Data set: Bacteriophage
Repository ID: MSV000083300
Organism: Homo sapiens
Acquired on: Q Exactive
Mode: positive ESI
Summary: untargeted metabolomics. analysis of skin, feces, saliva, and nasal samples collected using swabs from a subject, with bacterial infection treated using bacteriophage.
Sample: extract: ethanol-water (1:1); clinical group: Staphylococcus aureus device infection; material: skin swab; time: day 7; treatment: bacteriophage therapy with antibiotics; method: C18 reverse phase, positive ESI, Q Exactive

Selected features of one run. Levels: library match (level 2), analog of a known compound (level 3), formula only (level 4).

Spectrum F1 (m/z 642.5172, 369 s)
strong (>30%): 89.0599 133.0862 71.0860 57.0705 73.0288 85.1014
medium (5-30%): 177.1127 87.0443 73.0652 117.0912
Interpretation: C33H72NO10+; most likely C33H68O10 as [M+NH4]+. No structure assigned. Estimated probability 0.98.
Chance of each structure for C33H68O10 [M+NH4]+: CCCCCCCCCCCCCCCOCCOCCOCCOCCOCCOCCOCCOCCOCCO 0.30 | other 0.70
Assigned peaks: 57.0705 C4H9+ | 71.0860 C5H11+ | 73.0288 C3H5O2+ | 73.0652 C4H9O+ | 85.1014 C6H13+ | 87.0443 C4H7O2+ | 89.0599 C4H9O2+ | 117.0912 C6H13O2+ | 133.0862 C6H13O3+ | 177.1127 C8H17O4+

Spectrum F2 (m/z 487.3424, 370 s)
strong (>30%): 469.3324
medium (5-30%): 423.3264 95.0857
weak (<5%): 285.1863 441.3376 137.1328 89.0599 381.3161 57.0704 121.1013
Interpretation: Composition C30H47O5+; not identified further. Estimated probability 1.00.
Assigned peaks: 95.0857 C7H11+ | 137.1328 C10H17+ | 285.1863 C19H25O2+ | 423.3264 C29H43O2+ loss of CH2O2 + H2O | 441.3376 C29H45O3+ loss of CH2O2 | 469.3324 C30H45O4+ loss of H2O

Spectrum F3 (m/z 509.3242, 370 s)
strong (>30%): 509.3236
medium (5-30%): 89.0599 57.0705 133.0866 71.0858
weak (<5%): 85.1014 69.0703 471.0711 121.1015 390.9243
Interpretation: C30H46NaO5+; most likely C30H46O5 as [M+Na]+. No structure assigned. This ion alone may not settle the call. Estimated probability 0.90.
Assigned peaks: 57.0705 C4H9+ | 69.0703 C5H9+ | 71.0858 C5H11+ | 85.1014 C6H13+ | 121.1015 C9H13+ | 509.3236 precursor

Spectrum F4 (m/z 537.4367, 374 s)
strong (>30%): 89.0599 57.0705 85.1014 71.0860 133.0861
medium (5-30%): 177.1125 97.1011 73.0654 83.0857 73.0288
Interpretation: C29H61O8+; most likely C29H60O8 as [M+H]+. No structure assigned. Likely class: Organooxygen compounds. Estimated probability 0.99.
Chance of each structure for C29H60O8 [M+H]+: CCCCCCCCCCCCCCCOCCOCCOCCOCCOCCOCCOCCO 0.47 | CC(C)CCCC(C)CCCC(C)CCOCCOCCOCCOCCOCCOCCOCCO 0.04 | other 0.49
Assigned peaks: 57.0705 C4H9+ | 71.0860 C5H11+ | 73.0288 C3H5O2+ | 73.0654 C4H9O+ | 83.0857 C6H11+ | 85.1014 C6H13+ | 97.1011 C7H13+

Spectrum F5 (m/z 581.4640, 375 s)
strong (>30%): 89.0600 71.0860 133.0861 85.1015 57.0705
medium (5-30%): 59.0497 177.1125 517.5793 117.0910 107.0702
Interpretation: C31H65O9+; most likely C31H64O9 as [M+H]+. No structure assigned. Likely class: Organooxygen compounds. Estimated probability 0.97.
Chance of each structure for C31H64O9 [M+H]+: CCCCCCCCCCCCCCCOCCOCCOCCOCCOCCOCCOCCOCCO 0.30 | other 0.70
Assigned peaks: 57.0705 C4H9+ | 59.0497 C3H7O+ | 71.0860 C5H11+ | 85.1015 C6H13+ | 107.0702 C4H11O3+ | 117.0910 C6H13O2+

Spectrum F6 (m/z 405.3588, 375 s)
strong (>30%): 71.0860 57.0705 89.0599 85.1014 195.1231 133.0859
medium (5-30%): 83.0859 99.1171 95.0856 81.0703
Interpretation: C23H49O5+; most likely C23H48O5 as [M+H]+. No structure assigned. Likely class: Organooxygen compounds. Estimated probability 0.97.
Chance of each structure for C23H48O5 [M+H]+: 2-[2-[2-(2-pentadecoxyethoxy)ethoxy]ethoxy]ethanol, CCCCCCCCCCCCCCCOCCOCCOCCOCCO 0.30 | CC(C)CCCC(C)CCCC(C)CCOCCOCCOCCOCCO 0.04 | other 0.66
Assigned peaks: 57.0705 C4H9+ | 71.0860 C5H11+ | 81.0703 C6H9+ | 83.0859 C6H11+ | 85.1014 C6H13+ | 95.0856 C7H11+ | 99.1171 C7H15+ | 195.1231 C8H19O5+

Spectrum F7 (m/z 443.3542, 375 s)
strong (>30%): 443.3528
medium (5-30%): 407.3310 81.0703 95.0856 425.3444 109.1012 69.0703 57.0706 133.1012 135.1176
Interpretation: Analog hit: cholestan-6-oxo-3,5-diol (LMST01010126) | CC(C)CCCC(C)C1CCC2C3CC(=O)C4(O)CC(O)CCC4(C)C3CCC12C | [M+H-H2O]+ | delta +42.0106 | +C2H2O. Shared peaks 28, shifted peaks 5. That gives C29H47O3+. The link is tentative.
Assigned peaks: 57.0706 C4H9+ | 69.0703 C5H9+ | 81.0703 C6H9+ | 95.0856 C7H11+ | 109.1012 C8H13+ | 133.1012 C10H13+ | 135.1176 C10H15+ | 407.3310 C29H43O+ loss of 2 H2O | 443.3528 precursor

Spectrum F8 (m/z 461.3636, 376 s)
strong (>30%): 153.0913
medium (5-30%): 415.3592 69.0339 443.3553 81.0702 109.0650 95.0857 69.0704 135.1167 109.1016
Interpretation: Composition C29H49O4+; not identified further. Estimated probability 0.99.
Assigned peaks: 69.0339 C4H5O+ | 69.0704 C5H9+ | 81.0702 C6H9+ | 95.0857 C7H11+ | 109.0650 C7H9O+ | 109.1016 C8H13+ | 135.1167 C10H15+ | 153.0913 C9H13O2+

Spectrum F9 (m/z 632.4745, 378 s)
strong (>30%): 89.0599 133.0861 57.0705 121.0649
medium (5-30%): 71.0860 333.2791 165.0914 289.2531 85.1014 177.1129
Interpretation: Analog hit: Nonoxynol-9 | CCCCCCCCCc1ccc(OCCOCCOCCOCCOCCOCCOCCOCCOCCO)cc1 | [M+NH4]+ | delta -1.9793 | +CH2 -O. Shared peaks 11, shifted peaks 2. So [M+NH4]+ of C34H62O9. The scaffold is a hypothesis.
Assigned peaks: 57.0705 C4H9+ | 71.0860 C5H11+ | 85.1014 C6H13+ | 121.0649 C8H9O+ | 165.0914 C10H13O2+ | 289.2531 C20H33O+ | 333.2791 C22H37O2+

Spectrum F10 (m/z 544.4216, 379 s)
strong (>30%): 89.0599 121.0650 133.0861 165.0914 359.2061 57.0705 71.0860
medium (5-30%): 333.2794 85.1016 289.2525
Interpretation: Composition C30H58NO7+; not identified further. Likely class: Benzene and substituted derivatives. Estimated probability 1.00.
Assigned peaks: 57.0705 C4H9+ | 71.0860 C5H11+ | 85.1016 C6H13+ | 121.0650 C8H9O+ | 165.0914 C10H13O2+ | 289.2525 C20H33O+ | 359.2061 C18H31O7+

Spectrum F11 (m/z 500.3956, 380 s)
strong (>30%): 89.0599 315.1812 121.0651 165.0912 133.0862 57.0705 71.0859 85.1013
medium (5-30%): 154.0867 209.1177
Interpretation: Composition C28H54NO6+; not identified further. Likely class: Benzene and substituted derivatives. Estimated probability 0.96.
Assigned peaks: 57.0705 C4H9+ | 71.0859 C5H11+ | 85.1013 C6H13+ | 121.0651 C8H9O+ | 154.0867 C8H12NO2+ | 165.0912 C10H13O2+ | 209.1177 C12H17O3+ | 315.1812 C16H27O6+

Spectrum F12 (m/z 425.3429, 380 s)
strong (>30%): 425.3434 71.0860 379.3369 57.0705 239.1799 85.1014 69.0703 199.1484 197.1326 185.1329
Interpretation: Composition C29H45O2+; not identified further. Estimated probability 0.93.
Assigned peaks: 57.0705 C4H9+ | 69.0703 C5H9+ | 71.0860 C5H11+ | 85.1014 C6H13+ | 185.1329 C14H17+ | 197.1326 C15H17+ | 199.1484 C15H19+ | 239.1799 C18H23+ | 379.3369 C28H43+ loss of CH2O2 | 425.3434 precursor

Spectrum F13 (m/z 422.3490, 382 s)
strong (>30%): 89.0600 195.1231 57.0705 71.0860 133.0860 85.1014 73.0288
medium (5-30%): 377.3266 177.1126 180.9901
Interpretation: C22H48NO6+; most likely C22H44O6 as [M+NH4]+. No structure assigned. Likely class: Carboxylic acids and derivatives. Estimated probability 0.92.
Chance of each structure for C22H44O6 [M+NH4]+: CCCCCCCCCCCCCOCCOCCOCCOCCOC=O (in silico) 0.20 | other 0.80
Assigned peaks: 57.0705 C4H9+ | 71.0860 C5H11+ | 73.0288 C3H5O2+ | 85.1014 C6H13+ | 195.1231 C8H19O5+ | 377.3266 C21H45O5+ loss of CH3NO

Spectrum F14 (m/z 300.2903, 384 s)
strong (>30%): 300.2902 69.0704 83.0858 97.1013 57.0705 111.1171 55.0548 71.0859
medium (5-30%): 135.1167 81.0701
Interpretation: Composition C18H38NO2+; not identified further. Likely class: Fatty Acyls. Estimated probability 1.00.
Assigned peaks: 55.0548 C4H7+ | 57.0705 C4H9+ | 69.0704 C5H9+ | 71.0859 C5H11+ | 81.0701 C6H9+ | 83.0858 C6H11+ | 97.1013 C7H13+ | 111.1171 C8H15+ | 135.1167 C10H15+ | 300.2902 precursor

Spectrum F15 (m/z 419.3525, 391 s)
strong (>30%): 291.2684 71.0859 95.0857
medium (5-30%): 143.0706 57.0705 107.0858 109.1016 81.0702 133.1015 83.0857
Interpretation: Composition C27H47O3+; not identified further. Estimated probability 1.00.
Assigned peaks: 57.0705 C4H9+ | 71.0859 C5H11+ | 81.0702 C6H9+ | 83.0857 C6H11+ | 95.0857 C7H11+ | 107.0858 C8H11+ | 109.1016 C8H13+ | 133.1015 C10H13+ | 143.0706 C7H11O3+ | 291.2684 C20H35O+

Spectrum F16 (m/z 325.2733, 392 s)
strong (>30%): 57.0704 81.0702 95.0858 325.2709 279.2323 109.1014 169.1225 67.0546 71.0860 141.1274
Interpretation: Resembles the [M+H-H2O]+ spectrum of 8-hydroxy-8-(3-octyloxiran-2-yl)octanoic acid (CCCCCCCCC1OC1C(O)CCCCCCC(=O)O, m/z 297.2424); the precursor differs by +C2H4. (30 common, 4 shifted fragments) Ion formula C20H37O3+. Probably C2H4 more (chain two carbons longer, or two methyls); the site is not known. The scaffold is a hypothesis.
Assigned peaks: 57.0704 C4H9+ | 67.0546 C5H7+ | 71.0860 C5H11+ | 81.0702 C6H9+ | 95.0858 C7H11+ | 109.1014 C8H13+ | 141.1274 C9H17O+ | 279.2323 C18H31O2+ loss of C2H6O | 325.2709 precursor

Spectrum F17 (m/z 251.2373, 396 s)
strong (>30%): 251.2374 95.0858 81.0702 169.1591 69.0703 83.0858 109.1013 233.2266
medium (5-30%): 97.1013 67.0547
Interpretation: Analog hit: FA 18:1 | [M+H-H2O]+ | delta -14.0157 | -CH2. (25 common, 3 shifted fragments) Ion formula C17H31O+. The scaffold is a hypothesis.
Assigned peaks: 67.0547 C5H7+ | 69.0703 C5H9+ | 81.0702 C6H9+ | 83.0858 C6H11+ | 95.0858 C7H11+ | 97.1013 C7H13+ | 109.1013 C8H13+ | 233.2266 C17H29+ loss of H2O | 251.2374 precursor

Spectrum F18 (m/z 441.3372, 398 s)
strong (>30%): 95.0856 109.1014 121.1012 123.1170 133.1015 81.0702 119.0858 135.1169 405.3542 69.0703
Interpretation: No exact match. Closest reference: Beta-Boswellic acid, CC1CCC2(C)CCC3(C)C(=CCC4C5(C)CCC(O)C(C)(C(=O)O)C5CCC43C)C2C1C ([M+H-H2O]+ 439.3571), shifted by +1.9793 (+O -CH2). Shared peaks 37, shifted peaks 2. Ion formula C29H45O3+. The scaffold is a hypothesis.
Assigned peaks: 69.0703 C5H9+ | 81.0702 C6H9+ | 95.0856 C7H11+ | 109.1014 C8H13+ | 119.0858 C9H11+ | 121.1012 C9H13+ | 123.1170 C9H15+ | 133.1015 C10H13+ | 135.1169 C10H15+

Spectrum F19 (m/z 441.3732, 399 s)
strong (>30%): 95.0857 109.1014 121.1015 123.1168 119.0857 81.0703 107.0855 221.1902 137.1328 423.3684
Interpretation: Tentative: 22-Hydoxy-2-hopen-1-one (C30H48O2, [M+H]+), CC(C)(O)C1CCC2(C)C1CCC1(C)C2CCC2C3(C)C(=O)C=CC(C)(C)C3CCC21C, or a close isomer.
Assigned peaks: 81.0703 C6H9+ | 95.0857 C7H11+ | 107.0855 C8H11+ | 109.1014 C8H13+ | 119.0857 C9H11+ | 121.1015 C9H13+ | 123.1168 C9H15+ | 137.1328 C10H17+

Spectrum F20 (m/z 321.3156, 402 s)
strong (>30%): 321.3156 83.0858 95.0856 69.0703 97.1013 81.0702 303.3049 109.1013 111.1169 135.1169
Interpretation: Composition C22H41O+; not identified further. Likely class: Fatty Acyls. Estimated probability 1.00.
Assigned peaks: 69.0703 C5H9+ | 81.0702 C6H9+ | 83.0858 C6H11+ | 95.0856 C7H11+ | 97.1013 C7H13+ | 109.1013 C8H13+ | 111.1169 C8H15+ | 135.1169 C10H15+ | 303.3049 C22H39+ loss of H2O | 321.3156 precursor

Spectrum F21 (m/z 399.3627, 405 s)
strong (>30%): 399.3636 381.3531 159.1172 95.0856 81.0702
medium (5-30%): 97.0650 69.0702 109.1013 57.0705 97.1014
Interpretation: Composition C28H47O+; not identified further. Likely class: Steroids and steroid derivatives. Estimated probability 1.00.
Assigned peaks: 57.0705 C4H9+ | 69.0702 C5H9+ | 81.0702 C6H9+ | 95.0856 C7H11+ | 97.0650 C6H9O+ | 97.1014 C7H13+ | 109.1013 C8H13+ | 159.1172 C12H15+ | 381.3531 C28H45+ loss of H2O | 399.3636 precursor

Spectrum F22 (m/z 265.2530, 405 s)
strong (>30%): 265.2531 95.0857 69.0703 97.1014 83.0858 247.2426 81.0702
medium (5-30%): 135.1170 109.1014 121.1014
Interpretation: [M+H-H2O]+ of FA 18:1, C18H34O2; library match, given at the level the spectrum supports. Class: fatty acid.
Assigned peaks: 69.0703 C5H9+ | 81.0702 C6H9+ | 83.0858 C6H11+ | 95.0857 C7H11+ | 97.1014 C7H13+ | 109.1014 C8H13+ | 121.1014 C9H13+ | 135.1170 C10H15+ | 247.2426 C18H31+ loss of H2O | 265.2531 precursor

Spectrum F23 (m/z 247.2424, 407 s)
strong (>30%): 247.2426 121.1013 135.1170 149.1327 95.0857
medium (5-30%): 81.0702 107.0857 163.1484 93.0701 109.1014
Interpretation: Composition C18H31+; not identified further. Estimated probability 1.00.
Assigned peaks: 81.0702 C6H9+ | 93.0701 C7H9+ | 95.0857 C7H11+ | 107.0857 C8H11+ | 109.1014 C8H13+ | 121.1013 C9H13+ | 135.1170 C10H15+ | 149.1327 C11H17+ loss of C7H14 | 163.1484 C12H19+ loss of C6H12 | 247.2426 precursor

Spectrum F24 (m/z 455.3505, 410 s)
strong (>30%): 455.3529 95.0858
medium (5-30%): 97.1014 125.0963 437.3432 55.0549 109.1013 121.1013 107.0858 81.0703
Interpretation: Level 4: C30H47O3+.
Assigned peaks: 55.0549 C4H7+ | 81.0703 C6H9+ | 95.0858 C7H11+ | 97.1014 C7H13+ | 107.0858 C8H11+ | 109.1013 C8H13+ | 121.1013 C9H13+ | 125.0963 C8H13O+ | 437.3432 C30H45O2+ loss of H2O | 455.3529 precursor

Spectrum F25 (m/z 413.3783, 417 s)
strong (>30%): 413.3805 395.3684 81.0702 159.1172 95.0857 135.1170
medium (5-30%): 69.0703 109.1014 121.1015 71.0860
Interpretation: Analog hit: 7alpha-Hydroxycholesterol | CC(C)CCCC(C)C1CCC2C3C(O)C=C4CC(O)CCC4(C)C3CCC12C | [M+H-H2O]+ | delta +28.0313 | +C2H4. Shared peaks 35, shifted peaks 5. Ion formula C29H49O+.
Assigned peaks: 69.0703 C5H9+ | 71.0860 C5H11+ | 81.0702 C6H9+ | 95.0857 C7H11+ | 109.1014 C8H13+ | 121.1015 C9H13+ | 135.1170 C10H15+ | 159.1172 C12H15+ | 395.3684 C29H47+ loss of H2O | 413.3805 precursor

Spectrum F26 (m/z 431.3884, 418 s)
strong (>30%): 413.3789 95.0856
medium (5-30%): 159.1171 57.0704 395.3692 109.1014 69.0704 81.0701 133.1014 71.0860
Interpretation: C29H51O2+; most likely C29H50O2 as [M+H]+. No structure assigned. Likely class: Steroids and steroid derivatives. Estimated probability 0.95.
Chance of each structure for C29H50O2 [M+H]+: Stigmast-4-ene-3,6-diol, CCC(CCC(C)C1CCC2C3CC(O)C4=CC(O)CCC4(C)C3CCC12C)C(C)C 0.19 | CCC(CCC(C)C1CCC2C3CC4OC45CC(O)CCC5(C)C3CCC12C)C(C)C 0.04 | 24-Ethylcholest-14-ene-3,16-diol, CCC(CCC(C)C1C(O)C=C2C3CCC4CC(O)CCC4(C)C3CCC21C)C(C)C 0.04 | other 0.73
Assigned peaks: 57.0704 C4H9+ | 69.0704 C5H9+ | 71.0860 C5H11+ | 81.0701 C6H9+ | 95.0856 C7H11+ | 109.1014 C8H13+ | 133.1014 C10H13+ | 159.1171 C12H15+ | 395.3692 C29H47+ loss of 2 H2O | 413.3789 C29H49O+ loss of H2O

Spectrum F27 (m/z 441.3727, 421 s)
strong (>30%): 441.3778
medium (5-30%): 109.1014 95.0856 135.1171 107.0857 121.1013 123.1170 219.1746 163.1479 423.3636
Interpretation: Level 3: C30H48O2 | [M+H]+ | 11-oxo-alpha-amyrin or isomer | CC1CCC2(C)CCC3(C)C(=CC(=O)C4C5(C)CCC(O)C(C)(C)C5CCC43C)C2C1C.
Assigned peaks: 95.0856 C7H11+ | 107.0857 C8H11+ | 109.1014 C8H13+ | 121.1013 C9H13+ | 123.1170 C9H15+ | 135.1171 C10H15+ | 163.1479 C12H19+ | 423.3636 C30H47O+ loss of H2O | 441.3778 precursor

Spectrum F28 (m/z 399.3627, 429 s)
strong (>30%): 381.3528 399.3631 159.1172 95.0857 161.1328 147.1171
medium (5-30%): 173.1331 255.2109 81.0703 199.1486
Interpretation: Composition C28H47O+; not identified further. Estimated probability 1.00.
Chance of each structure: ergosta-5,7-dien-3betabeta-ol, CC(C)C(C)CCC(C)C1CCC2C3=CC=C4CC(O)CCC4(C)C3CCC21C as [M+H]+ 0.09 | CC(C)C(C)CCC(C)C1CCC2C3C(O)C(O)C4CC(O)CCC4(C)C3CCC12C as [M+H-2H2O]+ (in silico) 0.03 | other 0.88
Assigned peaks: 81.0703 C6H9+ | 95.0857 C7H11+ | 147.1171 C11H15+ | 159.1172 C12H15+ | 161.1328 C12H17+ | 173.1331 C13H17+ | 199.1486 C15H19+ | 255.2109 C19H27+ | 381.3528 C28H45+ loss of H2O | 399.3631 precursor

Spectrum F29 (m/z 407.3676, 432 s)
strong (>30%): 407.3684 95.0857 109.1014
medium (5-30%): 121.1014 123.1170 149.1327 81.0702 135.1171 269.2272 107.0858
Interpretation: Composition C30H47+; not identified further. Estimated probability 0.97.
Assigned peaks: 81.0702 C6H9+ | 95.0857 C7H11+ | 107.0858 C8H11+ | 109.1014 C8H13+ | 121.1014 C9H13+ | 123.1170 C9H15+ | 135.1171 C10H15+ | 149.1327 C11H17+ | 269.2272 C20H29+ | 407.3684 precursor

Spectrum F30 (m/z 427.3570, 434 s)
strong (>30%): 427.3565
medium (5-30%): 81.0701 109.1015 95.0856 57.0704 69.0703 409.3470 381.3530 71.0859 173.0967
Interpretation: Composition C29H47O2+; not identified further. Likely class: Steroids and steroid derivatives. Estimated probability 0.99.
Chance of each structure for C29H46O2 [M+H]+: Stigmast-4-ene-3,6-dione, CCC(CCC(C)C1CCC2C3CC(=O)C4=CC(=O)CCC4(C)C3CCC12C)C(C)C 0.33 | CC(C)CCCC(C)C1CCC2C3CCC4CC5=C(COC5=O)CC4(C)C3CCC12C 0.05 | CCC(CCC(C)C1CCC2(C)C1CCC1C2CC(=O)C2=CC(=O)CCC21C)C(C)C 0.04 | other 0.58
Assigned peaks: 57.0704 C4H9+ | 69.0703 C5H9+ | 71.0859 C5H11+ | 81.0701 C6H9+ | 95.0856 C7H11+ | 109.1015 C8H13+ | 173.0967 C12H13O+ | 381.3530 C28H45+ loss of CH2O2 | 409.3470 C29H45O+ loss of H2O | 427.3565 precursor
